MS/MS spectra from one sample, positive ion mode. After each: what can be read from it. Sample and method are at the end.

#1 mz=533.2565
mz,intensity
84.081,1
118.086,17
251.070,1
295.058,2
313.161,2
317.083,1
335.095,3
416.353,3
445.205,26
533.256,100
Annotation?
Likely formula C23H42O12 ([M+Na]+, ion C23H42NaO12+). Elutes at 9.3 min.
Peaks:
  533.256 precursor
  445.205 C19H34NaO10+
  335.095 C11H20NaO10+
  313.161 C14H26NaO6+
  251.070 C16H11O3+

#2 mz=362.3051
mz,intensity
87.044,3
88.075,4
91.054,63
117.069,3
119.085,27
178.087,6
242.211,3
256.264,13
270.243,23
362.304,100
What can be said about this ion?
Ion formula C23H40NO2+; adduct and structure open. Elutes at 9.4 min.
Peaks:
  362.304 precursor
  270.243 C16H32NO2+
  256.264 C16H34NO+
  242.211 C14H28NO2+
  178.087 C10H12NO2+
  119.085 C9H11+
  117.069 C9H9+
  91.054 C7H7+
  88.075 C4H10NO+
  87.044 C4H7O2+

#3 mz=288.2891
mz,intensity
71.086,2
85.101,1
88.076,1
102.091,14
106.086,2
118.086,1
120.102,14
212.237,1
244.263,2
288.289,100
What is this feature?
Ion formula C17H38NO2+; adduct and structure open. Elutes at 9.4 min.
Peaks:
  288.289 precursor
  244.263 C15H34NO+
  85.101 C6H13+
  71.086 C5H11+

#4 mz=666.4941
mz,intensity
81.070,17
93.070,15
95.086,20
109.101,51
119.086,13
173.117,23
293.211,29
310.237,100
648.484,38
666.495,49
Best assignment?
Tentative composition C38H68NO8+. Elutes at 9.8 min.
Peaks:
  666.495 precursor
  648.484 C38H66NO7+
  310.237 C18H32NO3+
  293.211 C18H29O3+
  173.117 C9H17O3+
  119.086 C9H11+
  109.101 C8H13+
  95.086 C7H11+
  93.070 C7H9+
  81.070 C6H9+

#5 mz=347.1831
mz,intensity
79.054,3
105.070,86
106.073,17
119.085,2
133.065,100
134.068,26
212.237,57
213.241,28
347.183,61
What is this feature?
Ion formula C18H28NaO5+; adduct and structure open. Another ion of the same compound would help confirm this. Elutes at 10.0 min.
Peaks:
  347.183 precursor
  133.065 C9H9O+
  105.070 C8H9+

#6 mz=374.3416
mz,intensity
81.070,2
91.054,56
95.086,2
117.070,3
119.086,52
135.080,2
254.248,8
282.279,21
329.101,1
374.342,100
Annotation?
Likely formula C25H43NO ([M+H]+, ion C25H44NO+). Elutes at 10.0 min.
Peaks:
  374.342 precursor
  282.279 C18H36NO+
  254.248 C16H32NO+
  119.086 C9H11+
  117.070 C9H9+
  95.086 C7H11+
  91.054 C7H7+
Candidates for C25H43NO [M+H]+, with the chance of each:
  CCCCCCCCCCCCCCCC(=O)NC(C)Cc1ccccc1 (in silico), p=0.18
  CCCCCCCCCCCCCCCC(=O)NCC(C)c1ccccc1 (in silico), p=0.03
  other, p=0.79

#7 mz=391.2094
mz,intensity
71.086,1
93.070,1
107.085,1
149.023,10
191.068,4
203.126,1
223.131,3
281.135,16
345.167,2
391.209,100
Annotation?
Likely formula C20H32O6 ([M+Na]+, ion C20H32NaO6+). Elutes at 10.4 min.
Peaks:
  391.209 precursor
  345.167 C18H26NaO5+
  281.135 C13H22NaO5+
  223.131 C11H20NaO3+
  191.068 C9H12NaO3+
  149.023 C8H5O3+
  107.085 C8H11+
  93.070 C7H9+
  71.086 C5H11+

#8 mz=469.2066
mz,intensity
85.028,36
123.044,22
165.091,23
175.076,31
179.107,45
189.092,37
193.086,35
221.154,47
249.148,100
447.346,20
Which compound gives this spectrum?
Ion formula C23H33O10+; adduct and structure open. Elutes at 10.5 min.
Peaks:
  249.148 C15H21O3+
  221.154 C14H21O2+
  193.086 C11H13O3+
  189.092 C12H13O2+
  179.107 C11H15O2+
  175.076 C11H11O2+
  165.091 C10H13O2+
  123.044 C7H7O2+
  85.028 C4H5O2+

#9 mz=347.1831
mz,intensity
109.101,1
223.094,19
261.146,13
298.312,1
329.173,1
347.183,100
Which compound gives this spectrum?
Likely formula C18H28O5 ([M+Na]+, ion C18H28NaO5+). Elutes at 10.5 min.
Peaks:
  347.183 precursor
  329.173 C18H26NaO4+
  261.146 C14H22NaO3+
  223.094 C10H16NaO4+
  109.101 C8H13+

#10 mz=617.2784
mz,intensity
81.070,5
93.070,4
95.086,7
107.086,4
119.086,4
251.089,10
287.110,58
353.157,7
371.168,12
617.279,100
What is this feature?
Likely formula C27H46O14 ([M+Na]+, ion C27H46NaO14+). Class: Saccharolipids. Elutes at 10.5 min.
Peaks:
  617.279 precursor
  371.168 C16H28NaO8+
  353.157 C16H26NaO7+
  287.110 C11H20NaO7+
  251.089 C11H16NaO5+
  119.086 C9H11+
  107.086 C8H11+
  95.086 C7H11+
  93.070 C7H9+
  81.070 C6H9+

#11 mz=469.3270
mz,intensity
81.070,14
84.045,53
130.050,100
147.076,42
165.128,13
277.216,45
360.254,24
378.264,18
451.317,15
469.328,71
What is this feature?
Likely formula C25H44N2O6 ([M+H]+, ion C25H45N2O6+). Class: Carboxylic acids and derivatives. Elutes at 10.6 min.
Peaks:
  469.328 precursor
  451.317 C25H43N2O5+
  378.264 C22H36NO4+
  360.254 C22H34NO3+
  277.216 C18H29O2+
  165.128 C11H17O+
  147.076 C5H11N2O3+
  130.050 C5H8NO3+
  84.045 C4H6NO+
  81.070 C6H9+

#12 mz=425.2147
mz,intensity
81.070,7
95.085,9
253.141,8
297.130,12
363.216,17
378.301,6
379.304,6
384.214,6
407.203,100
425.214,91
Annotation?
Likely formula C20H34O8 ([M+Na]+, ion C20H34NaO8+). Elutes at 10.6 min.
Peaks:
  425.214 precursor
  407.203 C20H32NaO7+
  363.216 C19H32NaO5+
  297.130 C13H22NaO6+
  253.141 C12H22NaO4+
  95.085 C7H11+
  81.070 C6H9+

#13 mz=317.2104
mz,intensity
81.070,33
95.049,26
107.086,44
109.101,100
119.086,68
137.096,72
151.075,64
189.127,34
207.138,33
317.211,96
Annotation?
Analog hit: FA 18:4+1O | CCC=CCC1C(=O)C=CC1CCCCCCCC(=O)O | [M+H-H2O]+ | delta +42.0106 | +C2H2O. Ion formula C20H29O3+. Treat the relationship as a lead only. Elutes at 11.2 min.
Peaks:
  317.211 precursor
  207.138 C13H19O2+
  189.127 C13H17O+
  151.075 C9H11O2+
  137.096 C9H13O+
  119.086 C9H11+
  109.101 C8H13+
  107.086 C8H11+
  95.049 C6H7O+
  81.070 C6H9+

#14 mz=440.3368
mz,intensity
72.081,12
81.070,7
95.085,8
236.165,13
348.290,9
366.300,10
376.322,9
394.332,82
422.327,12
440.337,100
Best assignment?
Ion formula C25H46NO5+; adduct and structure open. Elutes at 11.6 min.
Peaks:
  440.337 precursor
  422.327 C25H44NO4+
  394.332 C24H44NO3+
  376.322 C24H42NO2+
  366.300 C22H40NO3+
  348.290 C22H38NO2+
  236.165 C14H22NO2+
  95.085 C7H11+
  81.070 C6H9+
  72.081 C4H10N+

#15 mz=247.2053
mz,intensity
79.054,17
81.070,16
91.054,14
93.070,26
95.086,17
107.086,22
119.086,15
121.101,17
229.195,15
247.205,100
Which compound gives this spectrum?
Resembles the [M+H-H2O]+ spectrum of Sclareolide (CC1(C)CCCC2(C)C1CCC1(C)OC(=O)CC12, m/z 233.1900); the precursor differs by +CH2. That gives C17H27O+. Probably one more CH2 (methylated form or homolog); the site is not known. Treat the relationship as a lead only. Elutes at 11.8 min.
Peaks:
  247.205 precursor
  229.195 C17H25+
  121.101 C9H13+
  119.086 C9H11+
  107.086 C8H11+
  95.086 C7H11+
  93.070 C7H9+
  91.054 C7H7+
  81.070 C6H9+
  79.054 C6H7+

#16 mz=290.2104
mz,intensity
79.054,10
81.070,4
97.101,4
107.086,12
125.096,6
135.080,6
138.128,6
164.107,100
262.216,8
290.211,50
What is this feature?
Tentative composition C18H28NO2+. Elutes at 12.1 min.
Peaks:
  290.211 precursor
  262.216 C17H28NO+
  164.107 C10H14NO+
  138.128 C9H16N+
  135.080 C9H11O+
  125.096 C8H13O+
  107.086 C8H11+
  97.101 C7H13+
  81.070 C6H9+
  79.054 C6H7+

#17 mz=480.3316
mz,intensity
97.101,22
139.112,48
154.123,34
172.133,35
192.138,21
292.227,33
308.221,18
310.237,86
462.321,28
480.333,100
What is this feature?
Tentative composition C27H46NO6+. Elutes at 12.2 min.
Peaks:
  480.333 precursor
  462.321 C27H44NO5+
  310.237 C18H32NO3+
  308.221 C18H30NO3+
  292.227 C18H30NO2+
  192.138 C12H18NO+
  172.133 C9H18NO2+
  154.123 C9H16NO+
  139.112 C9H15O+
  97.101 C7H13+

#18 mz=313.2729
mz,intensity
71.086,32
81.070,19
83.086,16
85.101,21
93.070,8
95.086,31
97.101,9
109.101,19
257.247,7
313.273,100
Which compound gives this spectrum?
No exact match. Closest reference: FA 18:1;O2 ([M+H-H2O]+ 297.2424), shifted by +16.0313 (+CH4). That gives C19H37O3+. The link is tentative. Elutes at 12.2 min.
Peaks:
  313.273 precursor
  109.101 C8H13+
  97.101 C7H13+
  95.086 C7H11+
  93.070 C7H9+
  85.101 C6H13+
  83.086 C6H11+
  81.070 C6H9+
  71.086 C5H11+

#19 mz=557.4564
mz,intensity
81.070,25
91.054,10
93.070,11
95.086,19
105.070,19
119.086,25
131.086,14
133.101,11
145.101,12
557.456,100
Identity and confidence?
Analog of DG 36:6; mass difference -56.0262, -C3H4O. That gives C36H60O4 ([M+H]+). The scaffold is a hypothesis. Elutes at 12.3 min.
Peaks:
  557.456 precursor
  145.101 C11H13+
  133.101 C10H13+
  131.086 C10H11+
  119.086 C9H11+
  105.070 C8H9+
  95.086 C7H11+
  93.070 C7H9+
  91.054 C7H7+
  81.070 C6H9+

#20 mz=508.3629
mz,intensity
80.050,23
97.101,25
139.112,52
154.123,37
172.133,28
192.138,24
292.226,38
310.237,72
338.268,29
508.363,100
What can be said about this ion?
Tentative composition C29H50NO6+. Elutes at 13.3 min.
Peaks:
  508.363 precursor
  338.268 C20H36NO3+
  310.237 C18H32NO3+
  292.226 C18H30NO2+
  192.138 C12H18NO+
  172.133 C9H18NO2+
  154.123 C9H16NO+
  139.112 C9H15O+
  97.101 C7H13+
  80.050 C5H6N+

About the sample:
Sample origin: Solanum lycopersicum
MS platform: Q Exactive
This injection: time: 24h; method: Scherzo column, positive ESI, Q Exactive; material: Seedling; extract: methanol-water (1:1)
Dataset: Tomato Endophyte Positive Mode
Accession: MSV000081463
